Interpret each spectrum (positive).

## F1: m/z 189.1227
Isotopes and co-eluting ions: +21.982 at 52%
130.049 100 [C5H8NO3+ loss of C3H9N]
127.892 4
109.971 4
102.054 9 [C4H8NO2+ loss of C4H9NO]
95.012 5 [C5H3O2+ loss of C3H14N2O]
85.028 25 [C4H5O2+]
84.044 22 [C4H6NO+]
74.954 4
66.012 3
60.080 47 [C3H10N+]
Assignment: Ion formula C8H17N2O3+; adduct and structure open. Confidence 1.00. Retention 573 s. CE 35.
Chance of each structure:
- DIBOA tetrahexose, C[N+](C)(C)C(CCC(N)=O)C(=O)[O-] as [M]+, p=0.30
- C[N+](C)(C)CC(CC(N)=O)C(=O)O as [M]+ (in silico), p=0.04
- none of these, p=0.66

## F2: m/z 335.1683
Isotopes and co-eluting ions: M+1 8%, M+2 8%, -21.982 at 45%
335.168 100 [C14H24N4NaO4+ precursor]
318.191 1
264.131 2 [C11H19N3NaO3+ loss of C3H5NO]
239.821 1
207.109 4 [C9H16N2NaO2+]
138.053 1
88.974 1
70.065 4 [C4H8N+]
Assignment: Likely formula C14H24N4O4 ([M+Na]+, ion C14H24N4NaO4+). Another ion of the same compound would help confirm this. Confidence 0.91. Retention 570 s. CE 35.

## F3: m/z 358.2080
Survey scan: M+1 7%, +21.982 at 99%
226.904 3
188.102 100 [C7H14N3O3+]
171.076 16 [C7H11N2O3+]
143.117 10 [C7H15N2O+]
143.081 12 [C6H11N2O2+]
86.096 11 [C5H12N+]
86.060 50 [C4H8NO+]
68.049 3
Assignment: Likely formula C15H27N5O5 ([M+H]+, ion C15H28N5O5+). Class: Carboxylic acids and derivatives. Confidence 1.00. Retention 575 s. CE 35.
Chance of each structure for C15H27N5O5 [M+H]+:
- CC(C)CC(NC(=O)CN)C(=O)N1CC(O)CC1C(=O)NCC(N)=O (in silico), p=0.13
- none of these, p=0.87

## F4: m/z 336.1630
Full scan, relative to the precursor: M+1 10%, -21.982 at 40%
336.163 100 [C13H23N5NaO4+ precursor]
296.764 1
291.141 4 [C12H20N4NaO3+ loss of CH3NO]
265.127 2
208.105 3 [C8H15N3NaO2+]
199.159 1
189.086 3 [C7H13N2O4+]
140.927 1
132.065 4 [C5H10NO3+]
120.080 4 [C8H10N+]
114.037 1
108.938 1
98.046 1
86.059 1 [C4H8NO+]
Assignment: Likely formula C13H23N5O4 ([M+Na]+, ion C13H23N5NaO4+). Another ion of the same compound would help confirm this. Confidence 0.92. Retention 574 s. CE 35.

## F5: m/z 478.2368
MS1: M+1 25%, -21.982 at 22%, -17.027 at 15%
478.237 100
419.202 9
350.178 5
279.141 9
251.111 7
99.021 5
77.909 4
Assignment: Not annotated. Retention 570 s. CE 35.

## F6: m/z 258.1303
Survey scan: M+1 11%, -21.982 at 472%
258.130 31 [C10H21NNaO5+ precursor]
199.107 3
171.062 100 [C6H12NaO4+ loss of C4H9NO]
155.067 27 [C6H12NaO3+]
Assignment: Ion formula C10H21NNaO5+; adduct and structure open. Confidence 0.94. Retention 573 s. CE 35.

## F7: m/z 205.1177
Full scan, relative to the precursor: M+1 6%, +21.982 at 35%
205.117 10 [C8H17N2O4+ precursor]
188.091 5 [C8H14NO4+ loss of NH3]
146.044 100 [C5H8NO4+ loss of C3H9N]
128.034 10 [C5H6NO3+ loss of C3H11NO]
118.086 10 [C5H12NO2+ loss of C3H5NO2]
102.091 6 [C5H12NO+]
101.023 5 [C4H5O3+]
100.039 14 [C4H6NO2+]
85.028 6 [C4H5O2+]
83.012 5 [C4H3O2+]
72.044 5 [C3H6NO+]
60.080 52 [C3H10N+]
57.033 4 [C3H5O+]
55.018 3
Assignment: Ion formula C8H17N2O4+; adduct and structure open. Confidence 0.98. Retention 572 s. CE 35.

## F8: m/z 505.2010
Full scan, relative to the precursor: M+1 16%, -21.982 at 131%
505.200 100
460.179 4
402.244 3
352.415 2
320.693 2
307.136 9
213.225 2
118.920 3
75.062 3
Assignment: Unassigned. Retention 570 s. CE 35.

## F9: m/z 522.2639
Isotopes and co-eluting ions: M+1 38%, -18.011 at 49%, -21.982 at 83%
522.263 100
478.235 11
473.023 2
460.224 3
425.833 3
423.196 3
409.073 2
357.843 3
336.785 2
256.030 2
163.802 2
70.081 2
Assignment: Not annotated. Retention 572 s. CE 35.

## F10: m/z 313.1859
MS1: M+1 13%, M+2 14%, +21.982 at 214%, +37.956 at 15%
242.149 10 [C11H20N3O3+ loss of C3H5NO]
185.128 100 [C9H17N2O2+]
155.081 4 [C7H11N2O2+]
127.086 12 [C6H11N2O+]
88.075 22 [C4H10NO+]
75.967 4
70.065 97 [C4H8N+]
63.988 3
Assignment: Ion formula C14H25N4O4+; adduct and structure open. Confidence 0.98. Retention 571 s. CE 35.

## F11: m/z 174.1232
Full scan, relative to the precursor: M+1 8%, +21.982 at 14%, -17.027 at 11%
157.096 3
139.086 3
129.102 28 [C6H13N2O+ loss of CH3NO]
114.101 3
112.075 6 [C6H10NO+ loss of CH6N2O]
84.080 100 [C5H10N+ loss of C2H6N2O2]
67.997 3
Assignment: Likely formula C7H15N3O2 ([M+H]+, ion C7H16N3O2+). Class: Carboxylic acids and derivatives. Confidence 0.97. Retention 569 s. CE 35.

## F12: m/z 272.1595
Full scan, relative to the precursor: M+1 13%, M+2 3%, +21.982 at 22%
204.125 4
173.091 71 [C7H13N2O3+ loss of C5H9NO]
132.137 3
126.164 3
126.143 3
116.070 100 [C5H10NO2+]
114.098 3
72.080 47 [C4H10N+]
70.065 32 [C4H8N+]
64.976 3
Assignment: Ion formula C12H22N3O4+; adduct and structure open. Confidence 1.00. Retention 571 s. CE 35.

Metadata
Organism or sample type: Homo sapiens
Mass spectrometer: Obitrap ID-X Tribrid
Study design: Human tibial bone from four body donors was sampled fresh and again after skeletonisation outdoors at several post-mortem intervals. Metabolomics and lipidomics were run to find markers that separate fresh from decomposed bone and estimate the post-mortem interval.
This injection: time: 834 days post-mortem; decomposition stage: Skeletonised; method: HILIC, positive ESI, metabolomics; material: tibial bone; clinical group: deceased body donor
Project: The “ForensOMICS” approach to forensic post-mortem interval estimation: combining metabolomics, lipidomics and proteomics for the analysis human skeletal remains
